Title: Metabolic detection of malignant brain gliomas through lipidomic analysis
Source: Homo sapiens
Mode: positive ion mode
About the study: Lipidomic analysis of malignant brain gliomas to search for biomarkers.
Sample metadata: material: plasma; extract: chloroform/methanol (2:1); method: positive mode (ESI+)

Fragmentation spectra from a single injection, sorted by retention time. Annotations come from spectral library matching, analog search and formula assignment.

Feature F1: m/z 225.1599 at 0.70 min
over 25%: m/z 96.9225 122.0969 [C8H12N+] 150.0916 [C9H12NO+ (loss of C3H9NO)] 164.9304 168.1022 [C9H14NO2+ (loss of C3H7N)] 207.1496 [C12H19N2O+ (loss of H2O)] 225.1601 [C12H21N2O2+ precursor]
up to 25%: m/z 58.0660 [C3H8N+] 62.9826 80.9486 82.9455 84.0451 [C4H6NO+] 98.9196 107.0732 108.0814 [C7H10N+] 110.0607 [C6H8NO+] 140.1073 [C8H14NO+ (loss of C4H7NO)] 142.9485 166.1230 [C10H16NO+ (loss of C2H5NO)] 169.1059 179.1546 [C11H19N2+ (loss of CH2O2)] 189.1392 [C12H17N2+ (loss of 2 H2O)] 190.1225 192.1261
ID: C12H21N2O2+; most likely C12H20N2O2 as [M+H]+. No structure assigned. (p = 0.92)

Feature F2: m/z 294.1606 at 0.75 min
over 25%: m/z 170.0967 [C12H12N+] 184.1125 [C13H14N+] 294.1606 [C18H20N3O+ precursor]
up to 25%: m/z 82.9456 171.1000 182.0968 [C13H12N+] 185.1157 212.1074 [C14H14NO+ from *CC1CCc2c(c3ccccc3n2C)C1=O]
ID: C18H19N3O, seen as [M+H]+. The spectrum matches ondansetron, Cc1nccn1CC1CCc2c(c3ccccc3n2C)C1=O (MSI level 2). No standard was run, so an isomer is possible. Class: Organoheterocyclic compounds > Indoles and derivatives.

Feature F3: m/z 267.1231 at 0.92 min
over 25%: m/z 69.0344 [C4H5O+] 119.0497 [C8H7O+] 121.0653 [C8H9O+] 125.0715
up to 25%: m/z 57.0345 [C3H5O+] 61.0293 [C2H5O2+] 67.0551 [C5H7+] 71.0500 [C4H7O+] 80.9487 83.0499 [C5H7O+] 85.0292 [C4H5O2+] 87.0449 91.0550 [C7H7+] 93.0706 [C7H9+] 95.0498 [C6H7O+] 100.0764 105.0703 [C8H9+] 111.0444 [C6H7O2+] 113.0602 [C6H9O2+] 115.0218 116.1439 119.0859 [C9H11+] 120.0531 129.0549 [C6H9O3+] 140.0946 147.0651 [C6H11O4+] 249.0523
ID: The ion is C14H19O5+. (p = 1.00)

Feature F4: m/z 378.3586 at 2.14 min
over 25%: m/z 89.0604 129.0188 151.0968 [C6H15O4+] 185.0814
up to 25%: m/z 59.0614 85.1022 92.0908 99.9552 107.0710 [C4H11O3+] 133.0861 157.0134 195.1235 259.1562 378.3591 [C21H48NO4+ precursor]
ID: C21H48NO4+; most likely C21H44O4 as [M+NH4]+. No structure assigned. Class: Organooxygen compounds. (p = 0.94).
Ranked candidates for C21H44O4 [M+NH4]+: 2-[2-(2-pentadecoxyethoxy)ethoxy]ethanol, CCCCCCCCCCCCCCCOCCOCCOCCO, p=46% | none of these, p=54%

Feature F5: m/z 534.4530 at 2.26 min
over 25%: m/z 219.1748 [C15H23O+] 256.2636 [C16H34NO+] 534.4530 [C33H60NO4+ precursor]
up to 25%: m/z 59.0613 70.0661 [C4H8N+] 87.0447 [C4H7O2+] 88.0766 [C4H10NO+] 88.1128 [C5H14N+] 102.0919 [C5H12NO+] 119.0860 [C9H11+] 120.0895 133.0665 257.2676 465.2794
ID: Level 4: C33H60NO4+.

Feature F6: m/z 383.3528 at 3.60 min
over 25%: m/z 109.1017 [C8H13+]
up to 25%: m/z 57.0707 [C4H9+] 59.0613 67.0551 [C5H7+] 69.0706 81.0706 [C6H9+] 103.0760 [C5H11O2+] 110.1052 116.0708 127.1119 [C8H15O+]
ID: The ion is C24H47O3+. Class: Fatty Acyls. (p = 1.00)

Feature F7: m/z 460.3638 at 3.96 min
over 25%: m/z 57.0708 [C4H9+] 71.0864 [C5H11+] 99.0811 [C6H11O+] 127.1122 [C8H15O+] 299.2224 [C17H31O4+] 327.2537 [C19H35O4+]
up to 25%: m/z 67.0551 [C5H7+] 109.1018 [C8H13+] 119.0861 [C9H11+] 300.2259
ID: The ion is C25H50NO6+. Class: Glycerolipids. (p = 1.00)

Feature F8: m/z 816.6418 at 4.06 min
over 25%: m/z 71.0865 [C5H11+] 89.0604 [C4H9O2+] 133.0864 [C6H13O3+] 219.1744 [C15H23O+] 816.6448 [C42H90NO13+ precursor]
up to 25%: m/z 57.0708 [C4H9+] 73.0657 [C4H9O+] 85.1016 [C6H13+] 87.0449 [C4H7O2+] 101.8768 117.0915 [C6H13O2+] 131.0713 [C6H11O3+] 163.1114 177.1126 [C8H17O4+] 221.1404 [C10H21O5+] 341.3395 385.3683 [C24H49O3+] 532.0934 799.6188 [C42H87O13+ (loss of NH3)]
ID: C42H90NO13+; most likely C42H86O13 as [M+NH4]+. No structure assigned. Class: Organooxygen compounds. (p = 0.94).
Ranked candidates for C42H86O13 [M+NH4]+: CCCCCCCCCCCCCCCCCCOCCOCCOCCOCCOCCOCCOCCOCCOCCOCCOCCOCCO, p=49% | none of these, p=51%

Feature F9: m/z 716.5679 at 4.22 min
over 25%: m/z 71.0864 [C5H11+] 85.1019 [C6H13+] 89.0604 121.0650 [C8H9O+] 133.0863 573.4021 [C31H57O9+] 699.5432 [C40H75O9+ (loss of NH3)]
up to 25%: m/z 57.0708 [C4H9+] 87.0448 [C4H7O2+] 135.0809 [C9H11O+] 147.0807 [C10H11O+] 149.0965 [C10H13O+] 163.1118 165.0911 [C10H13O2+] 175.1114 177.1130 209.1180 247.2070 273.2223 [C19H29O+] 275.2389 291.2331 [C19H31O2+] 417.3741 574.4026 700.5434 716.5648 [C40H78NO9+ precursor]
ID: The ion is C40H78NO9+. Class: Phenol ethers. (p = 0.93)

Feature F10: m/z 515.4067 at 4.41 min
over 25%: m/z 59.0613 [C2H7N2+]
up to 25%: m/z 57.0708 [C4H9+] 71.0863 [C5H11+] 85.1020 [C6H13+] 111.0447 [C6H7O2+] 129.0551 147.0656
ID: The ion is C28H55N2O6+. Another ion of the same compound would help confirm this. (p = 0.95)

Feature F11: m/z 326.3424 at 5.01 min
over 25%: m/z 326.3423 [C21H44NO+ precursor]
up to 25%: m/z 56.0504 [C3H6N+] 57.0708 [C4H9+] 71.0863 [C5H11+] 74.0608 [C3H8NO+] 85.1019 [C6H13+] 109.1018 127.1121 [C8H15O+] 284.3325 [C19H42N+ (loss of C2H2O)]
ID: C21H44NO+; most likely C21H43NO as [M+H]+. No structure assigned. (p = 0.93).
Ranked candidates for C21H43NO [M+H]+: N-methyl-N-octadecylacetamide, CCCCCCCCCCCCCCCCCCN(C)C(C)=O, p=48% | none of these, p=52%

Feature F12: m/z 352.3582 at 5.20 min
over 25%: m/z 74.0972 [C4H12N+] 352.3577 [C23H46NO+ precursor]
up to 25%: m/z 59.0612 86.0972 [C5H12N+] 88.1129 [C5H14N+] 90.9564 230.1815
ID: The ion is C23H46NO+. (p = 0.93)

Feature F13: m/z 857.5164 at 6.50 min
over 25%: m/z 184.0737 [C9H12O4+•] 283.0199 [C6H13NaO9P+] 857.5086
up to 25%: m/z 60.0592 64.9759 81.0707 [C6H9+] 116.0365 117.0629 155.1207 203.0529 [C6H12NaO6+] 575.5049 597.4914 [C39H65O4+]
ID: C43H79NaO13P+; most likely C43H79O13P as [M+Na]+. No structure assigned. Class: Glycerophospholipids. (p = 0.91)

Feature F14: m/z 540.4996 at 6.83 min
over 25%: m/z 85.0292 [C4H5O2+] 540.4968 [C33H66NO4+ precursor]
up to 25%: m/z 59.0613 60.0816 [C3H10N+] 148.1292 247.0665 260.1223 319.0778 437.8475 484.1367
ID: The ion is C33H66NO4+. Class: Fatty Acyls. (p = 0.98)

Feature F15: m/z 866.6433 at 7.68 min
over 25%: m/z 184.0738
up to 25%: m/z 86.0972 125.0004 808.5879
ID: Unassigned.

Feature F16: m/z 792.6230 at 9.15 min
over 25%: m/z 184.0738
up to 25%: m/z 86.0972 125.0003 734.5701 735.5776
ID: No annotation.

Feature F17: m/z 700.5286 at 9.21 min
over 25%: m/z 337.2740 [C21H37O3+] 364.2618 [C18H39NO4P+]
up to 25%: m/z 55.0553 61.9581 67.0551 [C5H7+] 69.0708 [C5H9+] 79.0551 [C6H7+] 81.0706 [C6H9+] 92.0850 93.0704 [C7H9+] 95.0861 [C7H11+] 97.1022 [C7H13+] 109.1015 [C8H13+] 121.1016 [C9H13+] 147.1174 162.8770 205.9787 279.2697 [C19H35O+] 314.6733 338.2771 399.7404 428.1772 479.9286 512.1478
ID: The ion is C39H75NO7P+. Class: Glycerophospholipids. (p = 1.00)

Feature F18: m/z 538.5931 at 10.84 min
over 25%: m/z 58.0661 [C3H8N+] 538.5941 [C36H76NO+ precursor]
up to 25%: m/z 205.2626 282.3168 [C19H40N+] 296.3324 [C20H42N+] 520.5833 [C36H74N+ (loss of H2O)]
ID: Best ion formula, uncertain: C36H76NO+. (p = 0.54).
Ranked candidates for C36H75NO [M+H]+: 2-hexyl-N-[3-(5-hexylundecoxy)propyl]-N-methylnonan-1-amine, CCCCCCCC(CCCCCC)CN(C)CCCOCCCCC(CCCCCC)CCCCCC, p=7% | N,N-dioctadecylhydroxylamine, CCCCCCCCCCCCCCCCCCN(O)CCCCCCCCCCCCCCCCCC, p=6% | none of these, p=87%

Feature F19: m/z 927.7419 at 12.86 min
over 25%: m/z 927.7408 [C59H100NaO6+ precursor]
up to 25%: m/z 67.0551 [C5H7+] 69.0707 [C5H9+] 79.0550 [C6H7+] 81.0706 [C6H9+] 88.1128 92.0912 95.0863 [C7H11+] 109.1017 [C8H13+] 147.9653 162.1176 337.2768 [C21H37O3+] 363.3244 [C22H44NaO2+]
ID: Best ion formula, uncertain: C59H100NaO6+.

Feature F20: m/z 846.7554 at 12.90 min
over 25%: m/z 67.0551 [C5H7+] 69.0707 [C5H9+] 71.0863 [C5H11+] 81.0706 [C6H9+] 83.0863 [C6H11+] 93.0705 [C7H9+] 95.0862 [C7H11+] 109.1018 [C8H13+] 121.1017 [C9H13+] 547.4733 [C35H63O4+] 549.4890 [C35H65O4+] 573.4884 [C37H65O4+] 575.5039 [C37H67O4+] 601.5197 [C39H69O4+]
up to 25%: m/z 79.0549 [C6H7+] 85.1018 [C6H13+] 97.1019 [C7H13+] 107.0862 [C8H11+] 111.1174 [C8H15+] 123.1169 [C9H15+] 135.1167 [C10H15+] 137.1331 [C10H17+] 149.1332 [C11H17+] 263.2367 548.4762 550.4878 [C34H64NO4+] 574.4929 576.5046
ID: The ion is C53H100NO6+. Class: Glycerolipids. (p = 1.00)

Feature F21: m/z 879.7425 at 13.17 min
over 25%: m/z 879.7420 [C55H100NaO6+ precursor]
up to 25%: m/z 67.0551 [C5H7+] 69.0708 [C5H9+] 71.0864 [C5H11+] 79.0551 [C6H7+] 81.0707 [C6H9+] 83.0862 [C6H11+] 85.1020 [C6H13+] 93.0706 [C7H9+] 95.0863 [C7H11+] 97.1019 [C7H13+] 102.1282 107.0862 [C8H11+] 109.1017 [C8H13+] 121.1014 [C9H13+] 123.1170 [C9H15+] 135.1173 [C10H15+] 149.1319 180.9269 265.2522 [C16H34NaO+] 575.5073 [C37H67O4+] 577.5172 [C35H70NaO4+] 597.4838 599.5040 601.5228 [C39H69O4+] 623.5021 [C39H68NaO4+] 755.8022 779.3315
ID: C55H100NaO6+; most likely C55H100O6 as [M+Na]+. No structure assigned. Class: Glycerolipids. (p = 0.90)
